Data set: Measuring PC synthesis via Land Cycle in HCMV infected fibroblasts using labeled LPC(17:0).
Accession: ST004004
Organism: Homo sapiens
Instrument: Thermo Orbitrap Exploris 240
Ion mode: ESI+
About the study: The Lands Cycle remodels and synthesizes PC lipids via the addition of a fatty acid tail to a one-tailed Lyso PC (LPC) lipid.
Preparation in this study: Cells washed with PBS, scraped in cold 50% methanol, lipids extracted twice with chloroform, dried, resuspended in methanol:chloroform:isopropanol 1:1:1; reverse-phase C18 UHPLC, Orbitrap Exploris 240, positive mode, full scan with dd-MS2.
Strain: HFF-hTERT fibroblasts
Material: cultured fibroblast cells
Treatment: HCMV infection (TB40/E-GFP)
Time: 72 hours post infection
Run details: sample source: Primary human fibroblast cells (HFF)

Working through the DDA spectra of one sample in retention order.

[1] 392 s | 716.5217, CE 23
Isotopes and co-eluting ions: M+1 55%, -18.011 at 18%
{184.073, 100.0}(C5H15NO4P+) {657.389, 4.2} {716.523, 21.0}(C39H75NO8P+ (precursor))
The ion is C39H75NO8P+. Class: Glycerophospholipids. (p = 0.96)

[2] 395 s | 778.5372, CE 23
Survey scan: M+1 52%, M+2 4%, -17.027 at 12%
{184.073, 100.0}(C5H15NO4P+) {691.426, 4.9} {778.533, 14.8}(C44H77NO8P+ (precursor))
Lipid: PC 36:6 (C44H76NO8P, [M+H]+).

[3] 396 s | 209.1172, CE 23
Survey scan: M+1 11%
{135.080, 73.6}(C9H11O+) {209.117, 100.0}(C12H17O3+ (precursor))
The ion is C12H17O3+. (p = 0.97)

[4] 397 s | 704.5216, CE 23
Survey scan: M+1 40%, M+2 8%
{184.073, 100.0}(C5H15NO4P+) {185.077, 33.1} {186.078, 26.9} {187.081, 3.4} {228.969, 3.0}
PC 30:1, C38H74NO8P, [M+H]+; phosphatidylcholine by its class-specific fragments.

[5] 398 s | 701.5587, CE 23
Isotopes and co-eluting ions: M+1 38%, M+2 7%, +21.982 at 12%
{184.073, 100.0}(C5H15NO4P+)
Lipid SM 34:2;O2 (C39H77N2O6P, [M+H]+); chains and positions are not fixed. (p = 0.97)

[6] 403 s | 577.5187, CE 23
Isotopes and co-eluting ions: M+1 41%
{71.086, 1.8}(C5H11+) {81.070, 1.6}(C6H9+) {83.086, 1.5}(C6H11+) {95.086, 2.7}(C7H11+) {97.101, 1.4}(C7H13+)
{109.101, 2.6}(C8H13+) {123.117, 1.3}(C9H15+) {239.237, 2.9}(C16H31O+) {265.252, 3.8}(C18H33O+) {577.519, 100.0}(C37H69O4+ (precursor))
The ion is C37H69O4+. (p = 1.00)

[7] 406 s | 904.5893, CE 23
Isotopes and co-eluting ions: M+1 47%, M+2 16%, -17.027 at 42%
{202.138, 50.4} {228.971, 92.8} {545.505, 58.5}(C33H70O3P+) {573.593, 50.4} {627.536, 100.0}(C41H71O4+)
{712.554, 54.9}(C45H77O4P+•)
PI 38:4, C47H83O13P, [M+NH4]+; phosphatidylinositol by its class-specific fragments.

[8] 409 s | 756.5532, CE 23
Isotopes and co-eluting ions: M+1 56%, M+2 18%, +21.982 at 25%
{184.073, 100.0}(C5H15NO4P+) {756.553, 21.3}(C42H79NO8P+ (precursor))
Lipid PC 34:3 (C42H78NO8P, [M+H]+); chains and positions are not fixed. (p = 0.95)

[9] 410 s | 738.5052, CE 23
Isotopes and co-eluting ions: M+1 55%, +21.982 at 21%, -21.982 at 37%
{184.073, 3.5} {313.274, 16.4}(C19H37O3+) {597.487, 100.0}(C39H65O4+)
phosphatidylethanolamine; PE 36:5; C41H72NO8P; [M+H]+.

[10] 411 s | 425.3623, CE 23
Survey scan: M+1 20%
{57.070, 4.5}(C4H9+) {71.085, 3.8}(C5H11+) {81.070, 8.6}(C6H9+) {85.101, 2.3}(C6H13+) {95.085, 3.2}(C7H11+)
{127.112, 4.7}(C8H15O+) {137.132, 1.5}(C10H17+) {155.143, 9.5}(C10H19O+) {183.174, 2.3}(C12H23O+) {425.362, 100.0}(C26H49O4+ (precursor))
The ion is C26H49O4+. Possibly formed in the source. (p = 1.00)

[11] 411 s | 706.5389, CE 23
{184.073, 100.0}(C5H15NO4P+) {185.077, 14.0} {186.078, 10.5} {706.533, 13.2}(C38H77NO8P+ (precursor))
Likely formula C38H76NO8P ([M+H]+, ion C38H77NO8P+). Class: Glycerophospholipids. (p = 0.97)

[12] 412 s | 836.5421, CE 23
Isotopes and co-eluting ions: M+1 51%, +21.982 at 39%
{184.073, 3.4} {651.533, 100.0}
Fragments are those of a phosphatidylserine. Mass fits PS 40:6, C46H78NO10P, as [M+H]+.

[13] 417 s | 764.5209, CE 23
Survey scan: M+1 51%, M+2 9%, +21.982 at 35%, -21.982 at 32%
{184.073, 8.5}(C5H15NO4P+) {339.289, 16.1}(C21H39O3+) {579.526, 8.4} {623.502, 100.0}(C41H67O4+) {624.507, 4.8}
The ion is C43H75NO8P+. Class: Glycerophospholipids. (p = 0.98)

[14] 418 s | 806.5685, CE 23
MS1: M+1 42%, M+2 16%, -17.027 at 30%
{184.073, 100.0}(C5H15NO4P+) {719.459, 8.4} {806.566, 16.4}(C46H81NO8P+ (precursor))
Lipid PC 38:6 (C46H80NO8P, [M+H]+); chains and positions are not fixed. (p = 0.97)

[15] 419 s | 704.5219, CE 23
{184.073, 100.0}(C5H15NO4P+) {185.077, 11.3}
Likely formula C38H74NO8P ([M+H]+, ion C38H75NO8P+). Class: Glycerophospholipids. (p = 0.99)

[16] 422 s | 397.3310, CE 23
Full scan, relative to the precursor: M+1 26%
{57.070, 8.5}(C4H9+) {71.086, 2.4}(C5H11+) {81.070, 8.9}(C6H9+) {85.101, 1.6}(C6H13+) {95.086, 2.8}(C7H11+)
{99.080, 2.6}(C6H11O+) {109.101, 1.5}(C8H13+) {127.112, 11.6}(C8H15O+) {155.143, 10.1}(C10H19O+) {397.331, 100.0}(C24H45O4+ (precursor))
The ion is C24H45O4+. Class: Fatty Acyls. (p = 0.99)

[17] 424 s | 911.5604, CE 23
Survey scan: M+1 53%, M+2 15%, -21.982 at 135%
{283.019, 100.0}(C6H13NaO9P+) {341.305, 3.5} {629.549, 19.3} {651.531, 47.0} {911.559, 80.6}(C47H85NaO13P+ (precursor))
Lipid PI 38:3 (C47H85O13P, [M+Na]+); chains and positions are not fixed. (p = 0.96)

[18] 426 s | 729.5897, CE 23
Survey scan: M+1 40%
{184.073, 100.0}(C5H15NO4P+) {670.447, 5.8}
Lipid SM 36:2;O2 (C41H81N2O6P, [M+H]+); chains and positions are not fixed. (p = 0.98)

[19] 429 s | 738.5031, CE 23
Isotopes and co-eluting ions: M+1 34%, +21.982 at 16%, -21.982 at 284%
{120.966, 6.4} {164.008, 56.1}(C2H8NNaO4P+) {184.073, 23.0} {185.076, 3.3} {575.503, 16.0}(C37H67O4+)
{597.484, 49.1}(C37H66NaO4+) {615.497, 2.6}(C37H68NaO5+) {679.464, 3.5} {695.460, 61.1}(C37H69NaO8P+) {738.502, 100.0}(C39H74NNaO8P+ (precursor))
The ion is C39H74NNaO8P+. Class: Glycerophospholipids. (p = 0.95)

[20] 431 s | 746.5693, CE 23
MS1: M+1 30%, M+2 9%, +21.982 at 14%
{184.073, 100.0}(C5H15NO4P+) {703.457, 3.3} {746.568, 21.4}(C41H81NO8P+ (precursor))
Likely formula C41H80NO8P ([M+H]+, ion C41H81NO8P+). Class: Glycerophospholipids. (p = 0.98)

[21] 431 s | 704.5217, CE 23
{184.073, 100.0}(C5H15NO4P+) {185.077, 8.9} {563.503, 13.7}(C36H67O4+)
The ion is C38H75NO8P+. Class: Glycerophospholipids. (p = 0.98)

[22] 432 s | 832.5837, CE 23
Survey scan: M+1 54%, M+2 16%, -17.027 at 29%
{184.073, 100.0}(C5H15NO4P+) {832.584, 18.2}(C48H83NO8P+ (precursor))
Likely formula C48H82NO8P ([M+H]+, ion C48H83NO8P+). Class: Glycerophospholipids. (p = 0.98)

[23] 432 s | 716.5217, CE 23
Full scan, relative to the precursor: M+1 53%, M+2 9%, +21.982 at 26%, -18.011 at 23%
{184.073, 100.0}(C5H15NO4P+) {576.507, 17.7}
The ion is C39H75NO8P+. Class: Glycerophospholipids. (p = 0.99)

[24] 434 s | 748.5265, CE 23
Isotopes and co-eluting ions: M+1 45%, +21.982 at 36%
{184.073, 58.7}(C5H15NO4P+) {185.077, 13.2} {186.078, 5.5} {201.164, 3.4} {359.258, 100.0}(C23H35O3+)
{390.277, 35.3}(C20H41NO4P+)
The ion is C43H75NO7P+. Class: Glycerophospholipids. (p = 1.00)

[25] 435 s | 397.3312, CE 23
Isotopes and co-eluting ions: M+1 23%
{57.070, 7.3}(C4H9+) {71.086, 2.9}(C5H11+) {81.070, 9.3}(C6H9+) {95.086, 2.8}(C7H11+) {99.080, 2.5}(C6H11O+)
{109.101, 2.0}(C8H13+) {127.112, 12.0}(C8H15O+) {137.132, 1.8}(C10H17+) {155.143, 11.0}(C10H19O+) {397.331, 100.0}(C24H45O4+ (precursor))
The ion is C24H45O4+. Class: Fatty Acyls. Possibly formed in the source. (p = 0.99)

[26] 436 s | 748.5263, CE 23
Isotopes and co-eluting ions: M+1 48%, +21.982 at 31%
{184.073, 100.0}(C5H15NO4P+) {185.077, 22.7} {186.078, 9.0} {359.258, 28.8}(C23H35O3+) {385.274, 5.1}(C25H37O3+)
{390.277, 9.6}(C20H41NO4P+)
The ion is C43H75NO7P+. Class: Glycerophospholipids. (p = 1.00)

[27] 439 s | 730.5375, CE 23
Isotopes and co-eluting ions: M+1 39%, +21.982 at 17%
{184.073, 100.0}(C5H15NO4P+) {589.518, 37.3}(C38H69O4+) {730.535, 14.0}(C40H77NO8P+ (precursor))
The ion is C40H77NO8P+. Class: Glycerophospholipids. (p = 0.99)

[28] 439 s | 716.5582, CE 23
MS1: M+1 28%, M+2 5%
{184.073, 100.0}(C5H15NO4P+) {575.503, 11.0}(C37H67O4+) {716.558, 21.6}(C40H79NO7P+ (precursor))
Likely formula C40H78NO7P ([M+H]+, ion C40H79NO7P+). Class: Glycerophospholipids. (p = 0.95)

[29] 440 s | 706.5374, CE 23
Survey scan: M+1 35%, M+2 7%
{184.073, 100.0}(C5H15NO4P+) {706.536, 18.3}(C38H77NO8P+ (precursor))
Lipid PC 30:0 (C38H76NO8P, [M+H]+); chains and positions are not fixed. (p = 0.94)

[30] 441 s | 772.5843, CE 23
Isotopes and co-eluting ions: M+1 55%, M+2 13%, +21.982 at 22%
{184.073, 100.0}(C5H15NO4P+) {729.472, 7.7} {772.582, 20.5}(C43H83NO8P+ (precursor))
The ion is C43H83NO8P+. Class: Glycerophospholipids. (p = 1.00)
